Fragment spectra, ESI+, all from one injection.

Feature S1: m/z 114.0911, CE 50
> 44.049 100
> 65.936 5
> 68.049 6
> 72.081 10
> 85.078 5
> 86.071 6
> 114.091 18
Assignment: Composition C6H12NO+; not identified further. tR 1165 s.
Peak assignments: 44.049 C2H6N+; 68.049 C4H6N+; 72.081 C4H10N+; 114.091 C6H12NO+ precursor

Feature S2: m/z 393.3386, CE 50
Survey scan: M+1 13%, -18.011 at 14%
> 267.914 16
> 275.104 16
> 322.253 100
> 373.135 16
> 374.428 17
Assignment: No annotation. tR 1165 s.

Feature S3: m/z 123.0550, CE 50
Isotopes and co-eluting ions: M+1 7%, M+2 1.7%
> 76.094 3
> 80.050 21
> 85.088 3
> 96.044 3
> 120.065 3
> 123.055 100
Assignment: Ion C6H7N2O+, likely [M+H]+ of C6H6N2O; structure open. tR 1171 s.
Peak assignments: 80.050 C5H6N+; 96.044 C5H6NO+; 123.055 C6H7N2O+ precursor
Ranked candidates for C6H6N2O [M+H]+: 0.30 Nicotinamide, NC(=O)c1cccnc1; 0.26 Isonicotinamide, NC(=O)c1ccncc1; 0.44 not listed

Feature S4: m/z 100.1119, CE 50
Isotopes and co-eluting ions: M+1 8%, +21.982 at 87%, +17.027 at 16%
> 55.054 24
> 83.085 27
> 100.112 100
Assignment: Composition C6H14N+; not identified further. tR 1177 s.
Peak assignments: 55.054 C4H7+; 83.085 C6H11+; 100.112 C6H14N+ precursor

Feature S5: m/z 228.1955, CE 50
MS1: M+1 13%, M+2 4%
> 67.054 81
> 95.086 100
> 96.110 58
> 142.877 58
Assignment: Composition C13H26NO2+; not identified further. tR 1173 s.
Peak assignments: 67.054 C5H7+; 95.086 C7H11+

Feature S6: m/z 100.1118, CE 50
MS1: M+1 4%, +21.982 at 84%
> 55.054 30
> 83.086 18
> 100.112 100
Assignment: Composition C6H14N+; not identified further. tR 1166 s.
Peak assignments: 55.054 C4H7+; 83.086 C6H11+; 100.112 C6H14N+ precursor

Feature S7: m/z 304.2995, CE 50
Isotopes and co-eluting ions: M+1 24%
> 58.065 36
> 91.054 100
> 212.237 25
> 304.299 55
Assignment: Benzododecinium, CCCCCCCCCCCC[N+](C)(C)Cc1ccccc1 or a close isomer (C21H38N, [M]+). Likely class: Benzene and substituted derivatives. tR 1177 s.
Peak assignments: 58.065 C3H8N+; 91.054 C7H7+; 212.237 C14H30N+; 304.299 C21H38N+ precursor
Ranked candidates for C21H38N [M]+: 0.97 Benzododecinium, CCCCCCCCCCCC[N+](C)(C)Cc1ccccc1; 0.03 not listed

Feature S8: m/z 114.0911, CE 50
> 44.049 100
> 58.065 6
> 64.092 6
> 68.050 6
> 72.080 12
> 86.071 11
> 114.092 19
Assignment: Composition C6H12NO+; not identified further. tR 1177 s.
Peak assignments: 44.049 C2H6N+; 58.065 C3H8N+; 68.050 C4H6N+; 72.080 C4H10N+; 114.092 C6H12NO+ precursor

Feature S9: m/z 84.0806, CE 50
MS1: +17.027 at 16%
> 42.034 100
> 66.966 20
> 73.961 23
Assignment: Composition C5H10N+; not identified further. May be an in-source fragment. tR 1172 s.
Peak assignments: 42.034 C2H4N+

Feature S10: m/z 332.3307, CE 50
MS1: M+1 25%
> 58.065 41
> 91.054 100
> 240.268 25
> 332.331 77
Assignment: Benzyl-dimethyl-tetradecylammonium, CCCCCCCCCCCCCC[N+](C)(C)Cc1ccccc1 or a close isomer (C23H42N, [M]+). Likely class: Benzene and substituted derivatives. tR 1175 s.
Peak assignments: 58.065 C3H8N+; 91.054 C7H7+; 240.268 C16H34N+; 332.331 C23H42N+ precursor
Ranked candidates for C23H42N [M]+: 0.97 Benzyl-dimethyl-tetradecylammonium, CCCCCCCCCCCCCC[N+](C)(C)Cc1ccccc1; 0.03 not listed

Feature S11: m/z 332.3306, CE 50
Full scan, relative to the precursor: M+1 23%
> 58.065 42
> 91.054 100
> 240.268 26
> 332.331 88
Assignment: Benzyl-dimethyl-tetradecylammonium, CCCCCCCCCCCCCC[N+](C)(C)Cc1ccccc1 or a close isomer (C23H42N, [M]+). Likely class: Benzene and substituted derivatives. tR 1170 s.
Peak assignments: 58.065 C3H8N+; 91.054 C7H7+; 240.268 C16H34N+; 332.331 C23H42N+ precursor
Ranked candidates for C23H42N [M]+: 0.97 Benzyl-dimethyl-tetradecylammonium, CCCCCCCCCCCCCC[N+](C)(C)Cc1ccccc1; 0.03 not listed

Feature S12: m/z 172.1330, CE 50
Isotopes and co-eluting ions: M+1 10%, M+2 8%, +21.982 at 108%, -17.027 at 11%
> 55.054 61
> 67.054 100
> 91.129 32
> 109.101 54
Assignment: Composition C9H18NO2+; not identified further. tR 1177 s.
Peak assignments: 55.054 C4H7+; 67.054 C5H7+; 109.101 C8H13+

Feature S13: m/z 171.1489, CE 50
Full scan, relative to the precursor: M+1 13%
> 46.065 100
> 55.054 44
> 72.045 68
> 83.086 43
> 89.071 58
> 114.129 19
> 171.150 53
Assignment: Best structure, with high confidence: 3-Cyclohexyl-1,1-dimethylurea, CN(C)C(=O)NC1CCCCC1 (C9H18N2O, [M+H]+). Likely class: Organic carbonic acids and derivatives. tR 1175 s.
Peak assignments: 46.065 C2H8N+; 55.054 C4H7+; 72.045 C3H6NO+; 83.086 C6H11+ (*C1CCCCC1); 89.071 C3H9N2O+; 171.150 C9H19N2O+ precursor
Ranked candidates for C9H18N2O [M+H]+: 0.92 3-Cyclohexyl-1,1-dimethylurea, CN(C)C(=O)NC1CCCCC1; 0.08 not listed

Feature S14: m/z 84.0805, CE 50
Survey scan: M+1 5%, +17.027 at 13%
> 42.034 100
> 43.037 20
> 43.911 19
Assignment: Composition C5H10N+; not identified further. May be an in-source fragment. tR 1167 s.
Peak assignments: 42.034 C2H4N+

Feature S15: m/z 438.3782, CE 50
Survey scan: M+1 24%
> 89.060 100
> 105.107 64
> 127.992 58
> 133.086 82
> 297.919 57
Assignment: Unassigned. tR 1166 s.

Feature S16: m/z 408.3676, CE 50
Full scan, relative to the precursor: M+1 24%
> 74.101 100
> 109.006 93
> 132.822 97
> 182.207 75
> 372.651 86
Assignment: Not annotated. tR 1167 s.

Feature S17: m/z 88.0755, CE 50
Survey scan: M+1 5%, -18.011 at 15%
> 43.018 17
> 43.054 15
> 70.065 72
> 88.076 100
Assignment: Ion C4H10NO+, likely [M+H]+ of C4H9NO; structure open. tR 1171 s.
Peak assignments: 43.018 C2H3O+; 43.054 C3H7+; 70.065 C4H8N+; 88.076 C4H10NO+ precursor
Ranked candidates for C4H9NO [M+H]+: 0.19 3-aminobutan-2-one, CC(=O)C(C)N; 0.81 not listed

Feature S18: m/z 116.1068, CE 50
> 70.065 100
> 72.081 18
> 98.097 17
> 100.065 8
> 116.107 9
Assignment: Composition C6H14NO+; not identified further. tR 1171 s.
Peak assignments: 70.065 C4H8N+; 72.081 C4H10N+; 98.097 C6H12N+; 116.107 C6H14NO+ precursor

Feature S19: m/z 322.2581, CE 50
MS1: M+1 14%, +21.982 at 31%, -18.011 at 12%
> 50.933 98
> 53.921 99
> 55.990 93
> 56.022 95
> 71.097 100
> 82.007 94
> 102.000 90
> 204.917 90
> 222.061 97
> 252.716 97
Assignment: Not annotated. tR 1167 s.

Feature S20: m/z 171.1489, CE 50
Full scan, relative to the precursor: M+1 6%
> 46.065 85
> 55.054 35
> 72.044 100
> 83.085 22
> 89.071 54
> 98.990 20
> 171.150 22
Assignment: Best structure, with high confidence: 3-Cyclohexyl-1,1-dimethylurea, CN(C)C(=O)NC1CCCCC1 (C9H18N2O, [M+H]+). Likely class: Organic carbonic acids and derivatives. tR 1170 s.
Peak assignments: 46.065 C2H8N+; 55.054 C4H7+; 72.044 C3H6NO+; 83.085 C6H11+ (*C1CCCCC1); 89.071 C3H9N2O+; 171.150 C9H19N2O+ precursor
Ranked candidates for C9H18N2O [M+H]+: 0.92 3-Cyclohexyl-1,1-dimethylurea, CN(C)C(=O)NC1CCCCC1; 0.08 not listed

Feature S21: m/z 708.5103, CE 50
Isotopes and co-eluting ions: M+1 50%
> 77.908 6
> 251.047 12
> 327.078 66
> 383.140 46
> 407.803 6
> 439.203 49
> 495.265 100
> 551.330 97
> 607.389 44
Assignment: No confident match or formula. tR 1172 s.

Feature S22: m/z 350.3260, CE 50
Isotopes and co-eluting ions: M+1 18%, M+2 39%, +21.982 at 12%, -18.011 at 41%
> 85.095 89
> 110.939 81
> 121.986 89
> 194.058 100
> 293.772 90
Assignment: Unassigned. tR 1170 s.

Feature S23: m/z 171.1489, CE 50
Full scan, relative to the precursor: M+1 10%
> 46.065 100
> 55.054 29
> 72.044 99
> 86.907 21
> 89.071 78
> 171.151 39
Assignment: Best structure, with high confidence: 3-Cyclohexyl-1,1-dimethylurea, CN(C)C(=O)NC1CCCCC1 (C9H18N2O, [M+H]+). tR 1166 s.
Peak assignments: 46.065 C2H8N+; 55.054 C4H7+; 72.044 C3H6NO+; 89.071 C3H9N2O+
Ranked candidates for C9H18N2O [M+H]+: 0.91 3-Cyclohexyl-1,1-dimethylurea, CN(C)C(=O)NC1CCCCC1; 0.09 not listed

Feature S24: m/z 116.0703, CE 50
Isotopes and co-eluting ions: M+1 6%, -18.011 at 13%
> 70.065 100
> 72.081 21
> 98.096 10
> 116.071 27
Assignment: Best structure, with high confidence: Proline, O=C(O)C1CCCN1 (C5H9NO2, [M+H]+). tR 1166 s.
Peak assignments: 70.065 C4H8N+ pyrrolinium (proline/pyrrolidine immonium); 72.081 C4H10N+; 116.071 C5H10NO2+ precursor
Ranked candidates for C5H9NO2 [M+H]+: 0.96 Proline, O=C(O)C1CCCN1; 0.04 not listed

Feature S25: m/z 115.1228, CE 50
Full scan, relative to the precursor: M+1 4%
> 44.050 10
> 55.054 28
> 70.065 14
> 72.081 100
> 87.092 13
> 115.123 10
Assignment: Ion C6H15N2+, likely [M+H]+ of C6H14N2; structure open. tR 1177 s.
Peak assignments: 44.050 C2H6N+; 55.054 C4H7+; 70.065 C4H8N+; 72.081 C4H10N+; 87.092 C4H11N2+; 115.123 C6H15N2+ precursor
Ranked candidates for C6H14N2 [M+H]+: 0.05 2,4,5-trimethylimidazolidine, CC1NC(C)C(C)N1; 0.04 2-methyl-1,3-diazepane, CC1NCCCCN1; 0.04 N'-ethenylbutane-1,4-diamine, C=CNCCCCN; 0.03 2-(aziridin-1-yl)-2-methylpropan-1-amine, CC(C)(CN)N1CC1; 0.84 not listed

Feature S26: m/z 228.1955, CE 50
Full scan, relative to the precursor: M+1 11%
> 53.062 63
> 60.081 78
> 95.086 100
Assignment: Composition C13H26NO2+; not identified further. tR 1178 s.
Peak assignments: 60.081 C3H10N+; 95.086 C7H11+

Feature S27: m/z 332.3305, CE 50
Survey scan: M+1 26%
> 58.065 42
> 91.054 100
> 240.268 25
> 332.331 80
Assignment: Benzyl-dimethyl-tetradecylammonium, CCCCCCCCCCCCCC[N+](C)(C)Cc1ccccc1 or a close isomer (C23H42N, [M]+). tR 1166 s.
Peak assignments: 58.065 C3H8N+; 91.054 C7H7+; 240.268 C16H34N+; 332.331 C23H42N+ precursor
Ranked candidates for C23H42N [M]+: 0.97 Benzyl-dimethyl-tetradecylammonium, CCCCCCCCCCCCCC[N+](C)(C)Cc1ccccc1; 0.03 not listed

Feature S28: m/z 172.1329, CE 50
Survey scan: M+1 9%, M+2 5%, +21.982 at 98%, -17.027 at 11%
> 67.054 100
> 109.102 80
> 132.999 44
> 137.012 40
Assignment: Composition C9H18NO2+; not identified further. tR 1167 s.
Peak assignments: 67.054 C5H7+; 109.102 C8H13+

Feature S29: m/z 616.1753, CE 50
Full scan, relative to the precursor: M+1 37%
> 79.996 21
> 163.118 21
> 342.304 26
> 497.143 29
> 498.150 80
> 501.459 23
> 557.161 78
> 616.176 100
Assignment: Precursor ion composition C30H27FN7O5S+; no structure assigned. tR 1164 s.
Peak assignments: 79.996 CH3FNS+; 163.118 C5H15N4O2+; 497.143 C28H22FN4O2S+; 557.161 C28H25N6O5S+; 616.176 C30H27FN7O5S+ precursor

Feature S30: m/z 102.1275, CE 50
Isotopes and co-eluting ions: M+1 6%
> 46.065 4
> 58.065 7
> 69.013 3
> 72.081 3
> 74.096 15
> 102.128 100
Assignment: Composition C6H16N+; not identified further. Likely class: Organonitrogen compounds. tR 1174 s.
Peak assignments: 46.065 C2H8N+; 58.065 C3H8N+; 72.081 C4H10N+; 74.096 C4H12N+; 102.128 C6H16N+ precursor

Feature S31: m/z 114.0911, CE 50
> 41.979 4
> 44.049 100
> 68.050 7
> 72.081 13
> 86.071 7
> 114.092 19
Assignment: Composition C6H12NO+; not identified further. tR 1171 s.
Peak assignments: 44.049 C2H6N+; 68.050 C4H6N+; 72.081 C4H10N+; 114.092 C6H12NO+ precursor

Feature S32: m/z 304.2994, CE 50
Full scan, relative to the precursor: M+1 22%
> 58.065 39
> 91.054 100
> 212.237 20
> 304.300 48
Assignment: Composition C21H38N+; not identified further. Likely class: Benzene and substituted derivatives. tR 1168 s.
Peak assignments: 58.065 C3H8N+; 91.054 C7H7+; 212.237 C14H30N+; 304.300 C21H38N+ precursor

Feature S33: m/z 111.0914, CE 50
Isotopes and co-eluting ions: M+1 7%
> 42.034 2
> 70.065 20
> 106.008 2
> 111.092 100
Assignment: Composition C6H11N2+; not identified further. tR 1165 s.
Peak assignments: 42.034 C2H4N+; 70.065 C4H8N+; 111.092 C6H11N2+ precursor

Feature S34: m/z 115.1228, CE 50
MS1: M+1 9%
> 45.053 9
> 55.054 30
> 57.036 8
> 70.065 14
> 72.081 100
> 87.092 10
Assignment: Ion C6H15N2+, likely [M+H]+ of C6H14N2; structure open. tR 1172 s.
Peak assignments: 55.054 C4H7+; 70.065 C4H8N+; 72.081 C4H10N+; 87.092 C4H11N2+
Ranked candidates for C6H14N2 [M+H]+: 0.05 2,4,5-trimethylimidazolidine, CC1NC(C)C(C)N1; 0.04 2-methyl-1,3-diazepane, CC1NCCCCN1; 0.04 N'-ethenylbutane-1,4-diamine, C=CNCCCCN; 0.03 2-(aziridin-1-yl)-2-methylpropan-1-amine, CC(C)(CN)N1CC1; 0.84 not listed

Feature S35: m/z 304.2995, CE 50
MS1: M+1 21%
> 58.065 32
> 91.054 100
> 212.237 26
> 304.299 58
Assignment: Benzododecinium, CCCCCCCCCCCC[N+](C)(C)Cc1ccccc1 or a close isomer (C21H38N, [M]+). tR 1173 s.
Peak assignments: 58.065 C3H8N+; 91.054 C7H7+; 212.237 C14H30N+; 304.299 C21H38N+ precursor
Ranked candidates for C21H38N [M]+: 0.97 Benzododecinium, CCCCCCCCCCCC[N+](C)(C)Cc1ccccc1; 0.03 not listed

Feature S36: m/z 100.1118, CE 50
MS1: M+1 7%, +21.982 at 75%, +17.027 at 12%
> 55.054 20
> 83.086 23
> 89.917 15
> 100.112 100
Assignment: Composition C6H14N+; not identified further. tR 1171 s.
Peak assignments: 55.054 C4H7+; 83.086 C6H11+; 100.112 C6H14N+ precursor

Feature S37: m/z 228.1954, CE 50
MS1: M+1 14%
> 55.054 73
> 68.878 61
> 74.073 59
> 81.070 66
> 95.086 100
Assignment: Composition C13H26NO2+; not identified further. tR 1168 s.
Peak assignments: 55.054 C4H7+; 81.070 C6H9+; 95.086 C7H11+
Ranked candidates for C13H22O2 [M+NH4]+: 0.34 Neryl propionate, CCC(=O)OCC=C(C)CCC=C(C)C; 0.66 not listed

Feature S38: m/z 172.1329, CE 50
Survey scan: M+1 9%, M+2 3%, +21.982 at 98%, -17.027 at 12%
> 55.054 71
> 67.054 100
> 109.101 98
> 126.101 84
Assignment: Composition C9H18NO2+; not identified further. tR 1172 s.
Peak assignments: 55.054 C4H7+; 67.054 C5H7+; 109.101 C8H13+

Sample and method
Mass spectrometer: Thermo Orbitrap Exploris 240
Run type: pooled QC
This injection: material: Red blood cells; chromatography: HILIC; Atlantis Premier BEH Z-HILIC (100 x 2.1mm, 1.7um)
Data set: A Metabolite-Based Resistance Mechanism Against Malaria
